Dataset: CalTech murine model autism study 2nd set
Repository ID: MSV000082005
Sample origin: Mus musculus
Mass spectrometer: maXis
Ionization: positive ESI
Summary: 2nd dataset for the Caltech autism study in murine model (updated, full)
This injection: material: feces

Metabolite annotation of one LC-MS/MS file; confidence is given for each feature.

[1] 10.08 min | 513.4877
83.086 7 C6H11+
95.086 8
239.237 100 C16H31O+
240.237 13
257.246 55 C16H33O2+
258.250 11
275.256 21 C16H35O3+
Result: Composition C32H65O4+; not identified further. Class: Fatty Acyls.

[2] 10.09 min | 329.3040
83.084 5 C6H11+
95.084 7 C7H11+
97.100 9 C7H13+
111.116 6 C8H15+
121.100 10 C9H13+
123.117 8 C9H15+
135.116 13 C10H15+
149.131 10 C11H17+
163.147 6 C12H19+
247.240 16 C18H31+
248.246 5
265.251 26 C18H33O+
311.295 100 C20H39O2+
312.299 16
Result: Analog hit: Methyl 12-hydroxyoctadecanoate | CCCCCCC(O)CCCCCCCCCCC(=O)OC | [M+H]+ | delta +14.0157 | +CH2. That gives C20H40O3 ([M+H]+). Likely change: one more CH2 (methylated form or homolog). The link is tentative.

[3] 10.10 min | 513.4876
83.084 6 C6H11+
85.101 10 C6H13+
95.085 9 C7H11+
109.102 11
123.116 5 C9H15+
221.226 5 C16H29+
239.235 100 C16H31O+
240.240 20
257.246 95 C16H33O2+
258.249 12
275.255 24
276.262 5
511.298 4
Result: Composition C32H65O4+; not identified further.

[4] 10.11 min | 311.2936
83.085 7 C6H11+
95.086 7 C7H11+
97.064 9 C6H9O+
97.102 8
111.116 6 C8H15+
121.102 12
125.095 6 C8H13O+
135.116 16 C10H15+
149.132 8 C11H17+
163.148 6 C12H19+
247.242 30 C18H31+
265.251 59 C18H33O+
266.256 9
311.294 100 C20H39O2+ precursor
Result: Ion C20H39O2+, likely [M+H]+ of C20H38O2; structure open.

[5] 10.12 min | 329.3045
81.069 5 C6H9+
83.085 10 C6H11+
97.101 6 C7H13+
111.117 6 C8H15+
121.100 9 C9H13+
123.118 5
125.096 6 C8H13O+
135.118 14
139.111 6 C9H15O+
149.133 10 C11H17+
247.243 22
265.251 36 C18H33O+
311.294 100 C20H39O2+
312.299 20
Result: Ion C20H41O3+, likely [M+H]+ of C20H40O3; structure open.
Ranked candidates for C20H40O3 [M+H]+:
ethyl 12-hydroxyoctadecanoate, CCCCCCC(O)CCCCCCCCCCC(=O)OCC (0.09)
ethyl 10-hydroxyoctadecanoate, CCCCCCCCC(O)CCCCCCCCC(=O)OCC (0.07)
ethyl 9-hydroxyoctadecanoate, CCCCCCCCCC(O)CCCCCCCC(=O)OCC (0.06)
other (0.78)

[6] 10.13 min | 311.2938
83.086 6 C6H11+
85.101 5 C6H13+
95.085 5 C7H11+
97.101 12 C7H13+
111.116 8 C8H15+
121.099 9
135.117 11 C10H15+
149.131 7 C11H17+
163.142 5
165.163 5 C12H21+
247.241 45 C18H31+
265.251 56 C18H33O+
266.256 10
311.293 100 C20H39O2+ precursor
Result: Ion C20H39O2+, likely [M+H]+ of C20H38O2; structure open.

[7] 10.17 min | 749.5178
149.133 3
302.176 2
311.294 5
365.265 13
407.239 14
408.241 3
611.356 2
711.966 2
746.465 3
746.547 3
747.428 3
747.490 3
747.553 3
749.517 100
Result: Not annotated.

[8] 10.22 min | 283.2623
97.101 19 C7H13+
125.096 24 C8H13O+
135.116 41 C10H15+
149.131 33 C11H17+
153.126 27 C10H17O+
163.145 20
171.136 21
177.163 28
181.158 23 C12H21O+
199.167 24 C12H23O2+
247.240 63 C18H31+
265.253 100 C18H33O+
266.255 34
283.262 68 C18H35O2+ precursor
Result: Composition C18H35O2+; not identified further.

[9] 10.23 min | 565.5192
83.086 6 C6H11+
95.085 5 C7H11+
97.100 5 C7H13+
121.100 7 C9H13+
135.117 10 C10H15+
157.122 5 C9H17O2+
247.239 17 C18H31+
265.252 100 C18H33O+
266.255 19
283.263 92 C18H35O2+
284.264 16
529.499 12
530.496 8
547.507 16 C36H67O3+
Result: Composition C36H69O4+; not identified further.

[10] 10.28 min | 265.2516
83.086 9 C6H11+
93.069 4 C7H9+
95.085 5 C7H11+
97.099 12
107.083 9
109.099 9
135.117 26 C10H15+
149.132 7 C11H17+
165.147 5
172.961 5
177.164 9
247.241 40 C18H31+
248.240 12
265.251 100 C18H33O+ precursor
Result: Composition C18H33O+; not identified further.

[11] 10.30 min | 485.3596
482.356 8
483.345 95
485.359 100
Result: No annotation.

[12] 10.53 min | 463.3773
137.058 11
139.072 20
151.078 11
165.092 16
177.090 44 C11H13O2+
179.106 11 C11H15O2+
183.043 13
216.138 11
403.354 15 C27H47O2+
417.264 17
417.369 18 C28H49O2+
445.368 100 C29H49O3+
446.371 18
463.378 74 C29H51O4+ precursor
Result: Composition C29H51O4+; not identified further.

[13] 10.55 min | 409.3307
85.101 43 C6H13+
99.117 19 C7H15+
113.131 20 C8H17+
127.147 20 C9H19+
151.074 38 C9H11O2+
165.090 42 C10H13O2+
177.090 28 C11H13O2+
179.105 20 C11H15O2+
251.163 26 C15H23O3+
279.196 20
293.211 26 C18H29O3+
321.242 23 C20H33O3+
391.319 32 C25H43O3+
409.330 100 C25H45O4+ precursor
Result: Tentative composition C25H45O4+.

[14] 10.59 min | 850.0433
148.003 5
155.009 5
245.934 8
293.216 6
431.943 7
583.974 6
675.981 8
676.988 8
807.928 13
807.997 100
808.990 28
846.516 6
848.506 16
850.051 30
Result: Not annotated.

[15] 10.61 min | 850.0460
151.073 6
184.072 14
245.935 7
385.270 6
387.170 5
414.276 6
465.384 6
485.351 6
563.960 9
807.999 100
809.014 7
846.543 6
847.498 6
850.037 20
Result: Not annotated.

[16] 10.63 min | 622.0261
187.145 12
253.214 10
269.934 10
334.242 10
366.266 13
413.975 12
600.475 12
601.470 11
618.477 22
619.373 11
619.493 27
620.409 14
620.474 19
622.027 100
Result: No annotation.

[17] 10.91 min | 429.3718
165.090 100 C10H13O2+
166.094 10
205.122 5 C13H17O2+
409.346 10
427.355 45
429.369 9 C29H49O2+ precursor
Result: Composition C29H49O2+; not identified further.

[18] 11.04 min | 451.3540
95.086 4 C7H11+
97.098 3
98.979 5
123.043 4 C7H7O2+
127.019 3
155.010 18
165.092 6
166.097 3
183.042 29 C10H8NaO2+
228.095 3
323.222 5
341.243 3 C21H34NaO2+
431.387 4
451.355 100 C29H48NaO2+ precursor
Result: Composition C29H48NaO2+; not identified further. This ion alone may not settle the call.

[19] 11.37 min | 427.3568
83.086 14 C6H11+
109.100 6 C8H13+
121.104 2
131.085 2 C10H11+
135.117 2 C10H15+
139.148 2 C10H19+
161.099 2
253.198 2
271.202 3
393.376 3
409.347 3 C29H45O+
411.362 6
425.354 4
427.358 100 C29H47O2+ precursor
Result: Composition C29H47O2+; not identified further.
Ranked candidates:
CC(=CCC(C)C1CC1C)C1CCC2C3CCC4CC(=O)CCC4(C)C3CC(O)C12C as [M+H]+ (0.29)
CC1(C)CCC2(C)CCC3=C(C(=O)CC4C3(C)CCC3C(C)(C)C(O)CCC43C)C2C1 as [M+H]+ (0.07)
aragusterol B, CC(CCC(C)(O)C1CCC2C3CCC4CC(=O)CCC4(C)C3CC(O)C21C)C1CC1C as [M+H-H2O]+ (0.03)
other (0.61)

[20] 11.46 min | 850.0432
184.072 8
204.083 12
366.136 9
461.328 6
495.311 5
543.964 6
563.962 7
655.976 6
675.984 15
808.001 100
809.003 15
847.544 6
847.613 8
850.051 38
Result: Not annotated.
